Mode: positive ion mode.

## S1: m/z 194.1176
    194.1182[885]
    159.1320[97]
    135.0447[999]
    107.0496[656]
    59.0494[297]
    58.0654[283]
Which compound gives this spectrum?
The ion is C11H16NO2+. Retention 393 s. CE 35.
Structure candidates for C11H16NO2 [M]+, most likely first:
(4-carboxyphenyl)methyl-trimethylazanium, C[N+](C)(C)Cc1ccc(C(=O)O)cc1: 0.33
something else: 0.67
Peaks:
194.1182 = C11H16NO2+ (precursor)
135.0447 = C8H7O2+ (C3H9N lost)
107.0496 = C7H7O+ (C4H9NO lost)
59.0494 = C3H7O+
58.0654 = C3H8N+

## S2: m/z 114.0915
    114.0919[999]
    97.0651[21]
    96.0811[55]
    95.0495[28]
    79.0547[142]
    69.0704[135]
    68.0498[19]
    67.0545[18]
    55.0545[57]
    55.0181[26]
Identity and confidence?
The ion is C6H12NO+. Retention 389 s. CE 35.
Peaks:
114.0919 = C6H12NO+ (precursor)
97.0651 = C6H9O+ (NH3 lost)
96.0811 = C6H10N+ (H2O lost)
79.0547 = C6H7+ (H2O + NH3 lost)
69.0704 = C5H9+ (CH3NO lost)
68.0498 = C4H6N+ (C2H6O lost)
67.0545 = C5H7+ (CH5NO lost)
55.0545 = C4H7+ (C2H5NO lost)
55.0181 = C3H3O+ (C3H9N lost)

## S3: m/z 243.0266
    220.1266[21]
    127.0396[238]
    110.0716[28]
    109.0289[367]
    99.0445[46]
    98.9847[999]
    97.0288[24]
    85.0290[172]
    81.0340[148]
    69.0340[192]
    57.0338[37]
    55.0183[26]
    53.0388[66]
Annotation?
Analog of Glucose 6-phosphate (O=C(C(O)CO)C(O)C(O)COP(=O)(O)O); mass difference -18.0106, -H2O. Ion formula C6H12O8P+. Reads as water lost: an anhydro form, or an in-source dehydration ion of the same compound. The link is tentative. Retention 385 s. CE 35.
Peaks:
127.0396 = C6H7O3+
109.0289 = C6H5O2+
99.0445 = C5H7O2+
98.9847 = H4O4P+
85.0290 = C4H5O2+
81.0340 = C5H5O+
69.0340 = C4H5O+
57.0338 = C3H5O+
53.0388 = C4H5+

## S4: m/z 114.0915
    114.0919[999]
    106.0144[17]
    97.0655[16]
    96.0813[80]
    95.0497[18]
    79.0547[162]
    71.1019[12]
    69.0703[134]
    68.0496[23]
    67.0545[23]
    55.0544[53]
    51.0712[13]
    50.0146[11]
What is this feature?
The ion is C6H12NO+. Retention 394 s. CE 35.
Peaks:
114.0919 = C6H12NO+ (precursor)
97.0655 = C6H9O+ (NH3 lost)
96.0813 = C6H10N+ (H2O lost)
79.0547 = C6H7+ (H2O + NH3 lost)
69.0703 = C5H9+ (CH3NO lost)
68.0496 = C4H6N+ (C2H6O lost)
67.0545 = C5H7+ (CH5NO lost)
55.0544 = C4H7+ (C2H5NO lost)

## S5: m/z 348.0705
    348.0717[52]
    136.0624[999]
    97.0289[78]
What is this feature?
[M+H]+ of C10H14N5O7P: 3'-AMP, Nc1ncnc2c1ncn2C1OC(CO)C(OP(=O)(O)O)C1O, or an isomer much like it. Class: Purine nucleotides. Retention 386 s. CE 35.
Structure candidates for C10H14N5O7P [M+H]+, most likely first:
2'-Adenylic acid, Nc1ncnc2c1ncn2C1OC(CO)C(O)C1OP(=O)(O)O: 0.30
3'-AMP, Nc1ncnc2c1ncn2C1OC(CO)C(OP(=O)(O)O)C1O: 0.22
adenosine 5'-monophosphate, Nc1ncnc2c1ncn2C1OC(COP(=O)(O)O)C(O)C1O: 0.03
something else: 0.45
Peaks:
348.0717 = C10H15N5O7P+ (precursor)
136.0624 = C5H6N5+
97.0289 = C5H5O2+

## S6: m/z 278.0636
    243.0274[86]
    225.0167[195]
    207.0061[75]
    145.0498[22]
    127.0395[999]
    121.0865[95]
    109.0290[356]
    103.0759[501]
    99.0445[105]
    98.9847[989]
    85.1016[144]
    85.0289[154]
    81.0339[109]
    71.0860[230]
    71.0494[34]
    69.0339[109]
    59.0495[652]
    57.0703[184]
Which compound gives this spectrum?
C6H17NO9P+; most likely C6H13O9P as [M+NH4]+. No structure assigned. Class: Organooxygen compounds. Retention 387 s. CE 35.
Structure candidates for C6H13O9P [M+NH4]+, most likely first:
Glucose 6-phosphate, O=P(O)(O)OCC1OC(O)C(O)C(O)C1O: 0.46
something else: 0.54
Peaks:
243.0274 = C6H12O8P+ (H2O + NH3 lost)
225.0167 = C6H10O7P+ (2 H2O + NH3 lost)
207.0061 = C6H8O6P+ (H9NO3 lost)
127.0395 = C6H7O3+
121.0865 = C5H13O3+
109.0290 = C6H5O2+
103.0759 = C5H11O2+
99.0445 = C5H7O2+
98.9847 = H4O4P+
85.1016 = C6H13+
85.0289 = C4H5O2+
81.0339 = C5H5O+
71.0860 = C5H11+
69.0339 = C4H5O+
59.0495 = C3H7O+
57.0703 = C4H9+

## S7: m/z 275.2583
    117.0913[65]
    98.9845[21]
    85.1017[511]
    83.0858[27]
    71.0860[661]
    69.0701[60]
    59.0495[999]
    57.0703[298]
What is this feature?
C16H35O3+; most likely C16H34O3 as [M+H]+. No structure assigned. Retention 388 s. CE 35.
Structure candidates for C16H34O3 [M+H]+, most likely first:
1-(1-decoxypropan-2-yloxy)propan-2-ol, CCCCCCCCCCOCC(C)OCC(C)O: 0.11
CC(C)CCCC(C)CCOCC(C)OCC(C)O (in silico): 0.08
something else: 0.81
Peaks:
117.0913 = C6H13O2+
85.1017 = C6H13+
71.0860 = C5H11+
69.0701 = C5H9+
59.0495 = C3H7O+
57.0703 = C4H9+

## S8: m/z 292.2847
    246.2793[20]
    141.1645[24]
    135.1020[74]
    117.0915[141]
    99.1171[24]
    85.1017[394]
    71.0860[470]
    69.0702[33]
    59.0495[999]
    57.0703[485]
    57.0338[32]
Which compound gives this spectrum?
C16H38NO3+; most likely C16H34O3 as [M+NH4]+. No structure assigned. Retention 394 s. CE 35.
Peaks:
135.1020 = C6H15O3+
117.0915 = C6H13O2+
85.1017 = C6H13+
71.0860 = C5H11+
59.0495 = C3H7O+
57.0703 = C4H9+

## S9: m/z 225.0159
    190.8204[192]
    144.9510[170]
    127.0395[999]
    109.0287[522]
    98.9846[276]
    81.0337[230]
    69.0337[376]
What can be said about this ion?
The ion is C6H10O7P+. Retention 390 s. CE 35.
Peaks:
127.0395 = C6H7O3+ (H3PO4 lost)
109.0287 = C6H5O2+
98.9846 = H4O4P+
81.0337 = C5H5O+
69.0337 = C4H5O+

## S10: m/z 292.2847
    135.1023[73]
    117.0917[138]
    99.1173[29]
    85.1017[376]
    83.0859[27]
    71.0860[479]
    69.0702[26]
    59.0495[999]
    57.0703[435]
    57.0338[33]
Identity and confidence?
C16H38NO3+; most likely C16H34O3 as [M+NH4]+. No structure assigned. Retention 389 s. CE 35.
Peaks:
135.1023 = C6H15O3+
117.0917 = C6H13O2+
85.1017 = C6H13+
71.0860 = C5H11+
59.0495 = C3H7O+
57.0703 = C4H9+

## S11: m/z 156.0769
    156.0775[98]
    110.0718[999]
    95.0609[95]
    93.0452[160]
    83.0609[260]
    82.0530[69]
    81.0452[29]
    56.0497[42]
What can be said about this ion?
C6H9N3O2, seen as [M+H]+. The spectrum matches histidine, NC(Cc1cnc[nH]1)C(=O)O (MSI level 2). Stereochemistry is not determined. Belongs to Organic acids and derivatives / Carboxylic acids and derivatives. Retention 389 s. CE 35.
Peaks:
156.0775 = C6H10N3O2+ (precursor)
110.0718 = C5H8N3+ histidine immonium
95.0609 = C5H7N2+ (CH3NO2 lost)
93.0452 = C5H5N2+ (CH5NO2 lost)
83.0609 = C4H7N2+ (piece *Cc1cnc[nH]1)
81.0452 = C4H5N2+ (piece *Cc1cnc[nH]1)
56.0497 = C3H6N+

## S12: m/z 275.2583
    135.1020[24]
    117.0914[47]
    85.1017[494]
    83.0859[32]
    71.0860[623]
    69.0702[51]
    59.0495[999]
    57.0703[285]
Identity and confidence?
C16H35O3+; most likely C16H34O3 as [M+H]+. No structure assigned. Retention 394 s. CE 35.
Structure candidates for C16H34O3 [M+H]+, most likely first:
1-(1-decoxypropan-2-yloxy)propan-2-ol, CCCCCCCCCCOCC(C)OCC(C)O: 0.11
CC(C)CCCC(C)CCOCC(C)OCC(C)O (in silico): 0.08
something else: 0.81
Peaks:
117.0914 = C6H13O2+
85.1017 = C6H13+
71.0860 = C5H11+
69.0702 = C5H9+
59.0495 = C3H7O+
57.0703 = C4H9+

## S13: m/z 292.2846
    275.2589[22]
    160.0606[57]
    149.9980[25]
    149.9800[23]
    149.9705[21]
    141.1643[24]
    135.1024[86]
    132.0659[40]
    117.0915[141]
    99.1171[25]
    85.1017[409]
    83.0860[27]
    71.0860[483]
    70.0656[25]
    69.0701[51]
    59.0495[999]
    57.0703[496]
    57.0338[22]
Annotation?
C16H38NO3+; most likely C16H34O3 as [M+NH4]+. No structure assigned. Retention 385 s. CE 35.
Peaks:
135.1024 = C6H15O3+
117.0915 = C6H13O2+
85.1017 = C6H13+
71.0860 = C5H11+
69.0701 = C5H9+
59.0495 = C3H7O+
57.0703 = C4H9+

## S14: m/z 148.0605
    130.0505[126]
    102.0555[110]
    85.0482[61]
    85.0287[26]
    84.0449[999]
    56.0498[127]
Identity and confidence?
[M+H]+ of C5H9NO4: glutamic acid, NC(CCC(=O)O)C(=O)O. Class: Carboxylic acids and derivatives. Retention 384 s. CE 35.
Structure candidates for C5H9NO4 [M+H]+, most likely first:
glutamic acid, NC(CCC(=O)O)C(=O)O: 0.94
something else: 0.06
Peaks:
130.0505 = C5H8NO3+ (H2O lost)
102.0555 = C4H8NO2+ (CH2O2 lost)
84.0449 = C4H6NO+ (CH2O2 + H2O lost)
56.0498 = C3H6N+ (C2H4O4 lost)

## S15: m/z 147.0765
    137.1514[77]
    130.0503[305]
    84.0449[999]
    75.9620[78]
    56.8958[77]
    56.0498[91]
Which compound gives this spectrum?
[M+H]+ of C5H10N2O3: Glutamine, NC(=O)CCC(N)C(=O)O. Class: Carboxylic acids and derivatives. Retention 387 s. CE 35.
Structure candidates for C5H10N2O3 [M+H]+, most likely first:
Glutamine, NC(=O)CCC(N)C(=O)O: 0.91
something else: 0.09
Peaks:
130.0503 = C5H8NO3+ (NH3 lost)
84.0449 = C4H6NO+ (CH5NO2 lost)
56.0498 = C3H6N+ (C2H5NO3 lost)

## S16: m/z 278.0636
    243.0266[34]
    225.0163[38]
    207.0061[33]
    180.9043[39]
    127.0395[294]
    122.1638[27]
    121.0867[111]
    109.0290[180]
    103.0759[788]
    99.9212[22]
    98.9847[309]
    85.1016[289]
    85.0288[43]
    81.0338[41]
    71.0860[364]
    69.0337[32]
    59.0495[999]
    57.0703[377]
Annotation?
C6H17NO9P+; most likely C6H13O9P as [M+NH4]+. No structure assigned. Retention 393 s. CE 35.
Structure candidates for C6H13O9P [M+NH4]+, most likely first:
Glucose 6-phosphate, O=P(O)(O)OCC1OC(O)C(O)C(O)C1O: 0.45
something else: 0.55
Peaks:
127.0395 = C6H7O3+
121.0867 = C5H13O3+
109.0290 = C6H5O2+
103.0759 = C5H11O2+
98.9847 = H4O4P+
85.1016 = C6H13+
85.0288 = C4H5O2+
81.0338 = C5H5O+
71.0860 = C5H11+
59.0495 = C3H7O+
57.0703 = C4H9+

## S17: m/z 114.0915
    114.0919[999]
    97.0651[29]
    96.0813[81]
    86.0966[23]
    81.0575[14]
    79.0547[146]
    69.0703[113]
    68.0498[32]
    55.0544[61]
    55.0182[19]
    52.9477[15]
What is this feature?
The ion is C6H12NO+. Retention 384 s. CE 35.
Peaks:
114.0919 = C6H12NO+ (precursor)
97.0651 = C6H9O+ (NH3 lost)
96.0813 = C6H10N+ (H2O lost)
86.0966 = C5H12N+ (CO lost)
79.0547 = C6H7+ (H2O + NH3 lost)
69.0703 = C5H9+ (CH3NO lost)
68.0498 = C4H6N+ (C2H6O lost)
55.0544 = C4H7+ (C2H5NO lost)
55.0182 = C3H3O+ (C3H9N lost)

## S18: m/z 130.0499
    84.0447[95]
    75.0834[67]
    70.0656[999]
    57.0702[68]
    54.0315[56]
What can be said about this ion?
The ion is C5H8NO3+. May be an in-source fragment. Retention 388 s. CE 35.
Peaks:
84.0447 = C4H6NO+ (CH2O2 lost)

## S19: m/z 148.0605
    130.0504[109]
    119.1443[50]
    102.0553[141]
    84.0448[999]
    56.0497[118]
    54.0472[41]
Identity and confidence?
[M+H]+ of C5H9NO4: glutamic acid, NC(CCC(=O)O)C(=O)O. Class: Carboxylic acids and derivatives. Retention 391 s. CE 35.
Structure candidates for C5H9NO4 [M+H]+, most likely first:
glutamic acid, NC(CCC(=O)O)C(=O)O: 0.92
something else: 0.08
Peaks:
130.0504 = C5H8NO3+ (H2O lost)
102.0553 = C4H8NO2+ (CH2O2 lost)
84.0448 = C4H6NO+ (CH2O2 + H2O lost)
56.0497 = C3H6N+ (C2H4O4 lost)

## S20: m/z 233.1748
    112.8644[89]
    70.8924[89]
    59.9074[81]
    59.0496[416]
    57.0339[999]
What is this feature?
The ion is C12H25O4+. Retention 394 s. CE 35.
Peaks:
59.0496 = C3H7O+
57.0339 = C3H5O+

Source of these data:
Sample origin: Vibrio cholerae
Acquired on: Thermo Fusion Orbitrap
Method: hilic pos
Strain: N16961 background
Material: bacterial cells
Sample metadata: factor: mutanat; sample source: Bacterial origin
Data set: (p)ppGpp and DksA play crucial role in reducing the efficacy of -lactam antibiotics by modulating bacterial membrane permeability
